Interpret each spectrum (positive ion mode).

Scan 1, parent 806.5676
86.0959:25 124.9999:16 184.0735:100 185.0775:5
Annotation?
Lipid: PC 38:6 (C46H80NO8P, [M+H]+). It comes off at 434 s.
Peaks: 86.0959 C5H12N+

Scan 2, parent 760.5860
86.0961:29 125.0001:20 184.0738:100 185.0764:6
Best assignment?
Lipid: PC 34:1 (C42H82NO8P, [M+H]+). Sum composition; the individual chains are not resolved. It comes off at 466 s.
Peaks: 86.0961 C5H12N+

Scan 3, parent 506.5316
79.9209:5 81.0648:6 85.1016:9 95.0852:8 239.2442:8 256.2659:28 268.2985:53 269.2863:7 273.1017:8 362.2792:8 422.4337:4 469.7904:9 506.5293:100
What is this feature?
C34H68NO+; most likely C34H67NO as [M+H]+. No structure assigned. It comes off at 453 s.
Chance of each structure for C34H67NO [M+H]+: 30% N-[(Z)-octadec-9-enyl]hexadecanamide, CCCCCCCCC=CCCCCCCCCNC(=O)CCCCCCCCCCCCCCC; 70% not listed
Peaks: 506.5293 C34H68NO+ precursor; 422.4337 C28H56NO+ (C6H12 lost); 269.2863 C18H37O+; 268.2985 C18H38N+; 256.2659 C16H34NO+; 95.0852 C7H11+; 85.1016 C6H13+

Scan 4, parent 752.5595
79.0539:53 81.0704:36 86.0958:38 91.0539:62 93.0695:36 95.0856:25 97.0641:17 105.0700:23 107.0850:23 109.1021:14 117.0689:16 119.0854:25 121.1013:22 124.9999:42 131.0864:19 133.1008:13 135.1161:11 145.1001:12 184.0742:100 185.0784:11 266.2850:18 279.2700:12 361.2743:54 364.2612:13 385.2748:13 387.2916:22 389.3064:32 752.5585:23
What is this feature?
Ion formula C43H79NO7P+; adduct and structure open. Likely class: Glycerophospholipids. It comes off at 454 s.
Peaks: 752.5585 C43H79NO7P+ precursor; 389.3064 C25H41O3+; 361.2743 C23H37O3+; 279.2700 C19H35O+; 266.2850 C18H36N+; 145.1001 C11H13+; 135.1161 C10H15+; 133.1008 C10H13+; 131.0864 C10H11+; 121.1013 C9H13+; 119.0854 C9H11+; 117.0689 C9H9+; 109.1021 C8H13+; 107.0850 C8H11+; 105.0700 C8H9+; 97.0641 C6H9O+; 95.0856 C7H11+; 93.0695 C7H9+; 91.0539 C7H7+; 86.0958 C5H12N+; 81.0704 C6H9+; 79.0539 C6H7+

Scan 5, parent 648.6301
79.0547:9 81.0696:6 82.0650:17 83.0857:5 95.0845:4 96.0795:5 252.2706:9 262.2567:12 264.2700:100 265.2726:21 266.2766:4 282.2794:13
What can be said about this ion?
Cer 18:1;O2/24:1, C42H81NO3, [M+H]+; ceramide by its class-specific fragments. Double-bond positions are not determined. It comes off at 436 s.
Peaks: 282.2794 C18H36NO+; 264.2700 C18H34N+; 252.2706 C17H34N+; 96.0795 C6H10N+; 83.0857 C6H11+; 82.0650 C5H8N+; 81.0696 C6H9+; 79.0547 C6H7+

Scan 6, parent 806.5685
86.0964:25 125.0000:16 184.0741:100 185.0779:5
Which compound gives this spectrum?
[M+H]+ of PC 38:6, C46H80NO8P (rule-based lipid annotation). It comes off at 437 s.
Peaks: 86.0964 C5H12N+

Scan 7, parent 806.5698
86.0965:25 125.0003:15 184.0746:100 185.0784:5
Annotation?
Fragments are those of a phosphatidylcholine. Mass fits PC 38:6, C46H80NO8P, as [M+H]+. Sum composition; the individual chains are not resolved. It comes off at 447 s.
Peaks: 86.0965 C5H12N+

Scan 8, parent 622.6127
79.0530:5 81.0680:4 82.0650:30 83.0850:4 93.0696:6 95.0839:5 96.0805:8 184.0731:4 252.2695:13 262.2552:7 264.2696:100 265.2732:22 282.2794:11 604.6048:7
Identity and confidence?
Level 3: Cer 18:1;O2/22:0 | C40H79NO3 | [M+H]+. Double-bond positions are not determined. It comes off at 437 s.
Peaks: 604.6048 C40H78NO2+ (H2O lost); 282.2794 C18H36NO+; 264.2696 C18H34N+; 262.2552 C18H32N+; 252.2695 C17H34N+; 96.0805 C6H10N+; 95.0839 C7H11+; 93.0696 C7H9+; 83.0850 C6H11+; 82.0650 C5H8N+; 79.0530 C6H7+

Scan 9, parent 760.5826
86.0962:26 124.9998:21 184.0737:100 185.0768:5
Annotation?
phosphatidylcholine; PC 34:1; C42H82NO8P; [M+H]+. Only the total of carbons and double bonds is known. It comes off at 434 s.
Peaks: 86.0962 C5H12N+

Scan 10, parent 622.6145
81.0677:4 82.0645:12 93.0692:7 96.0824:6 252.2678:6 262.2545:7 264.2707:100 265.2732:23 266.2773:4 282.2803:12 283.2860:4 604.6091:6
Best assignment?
[M+H]+ of Cer 18:1;O2/22:0, C40H79NO3 (rule-based lipid annotation). It comes off at 436 s.
Peaks: 282.2803 C18H36NO+; 264.2707 C18H34N+; 262.2545 C18H32N+; 252.2678 C17H34N+; 96.0824 C6H10N+; 93.0692 C7H9+; 82.0645 C5H8N+

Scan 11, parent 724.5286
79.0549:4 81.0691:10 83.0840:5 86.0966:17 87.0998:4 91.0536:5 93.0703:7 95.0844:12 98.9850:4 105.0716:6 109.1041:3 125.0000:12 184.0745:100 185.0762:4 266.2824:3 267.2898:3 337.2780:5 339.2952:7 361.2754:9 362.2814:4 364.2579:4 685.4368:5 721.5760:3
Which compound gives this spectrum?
Ion formula C41H75NO7P+; adduct and structure open. Likely class: Glycerophospholipids. It comes off at 458 s.
Peaks: 364.2579 C18H39NO4P+; 361.2754 C23H37O3+; 95.0844 C7H11+; 93.0703 C7H9+; 91.0536 C7H7+; 86.0966 C5H12N+; 83.0840 C6H11+; 81.0691 C6H9+; 79.0549 C6H7+

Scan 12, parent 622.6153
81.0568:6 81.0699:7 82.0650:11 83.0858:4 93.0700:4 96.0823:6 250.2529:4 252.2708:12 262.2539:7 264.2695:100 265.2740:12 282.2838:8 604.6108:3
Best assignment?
C40H80NO3+; most likely C40H79NO3 as [M+H]+. No structure assigned. Likely class: Sphingolipids. It comes off at 435 s.
Peaks: 264.2695 C18H34N+; 262.2539 C18H32N+; 252.2708 C17H34N+; 96.0823 C6H10N+; 93.0700 C7H9+; 82.0650 C5H8N+; 81.0699 C6H9+

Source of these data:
Mass spectrometer: maXis
Preparation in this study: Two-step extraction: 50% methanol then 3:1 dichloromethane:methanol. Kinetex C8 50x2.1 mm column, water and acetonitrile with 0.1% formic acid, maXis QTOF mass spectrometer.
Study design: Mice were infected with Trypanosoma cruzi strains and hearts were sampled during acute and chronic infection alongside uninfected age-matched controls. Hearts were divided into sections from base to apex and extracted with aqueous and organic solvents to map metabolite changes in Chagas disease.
Sample: run type: pooled QC
Data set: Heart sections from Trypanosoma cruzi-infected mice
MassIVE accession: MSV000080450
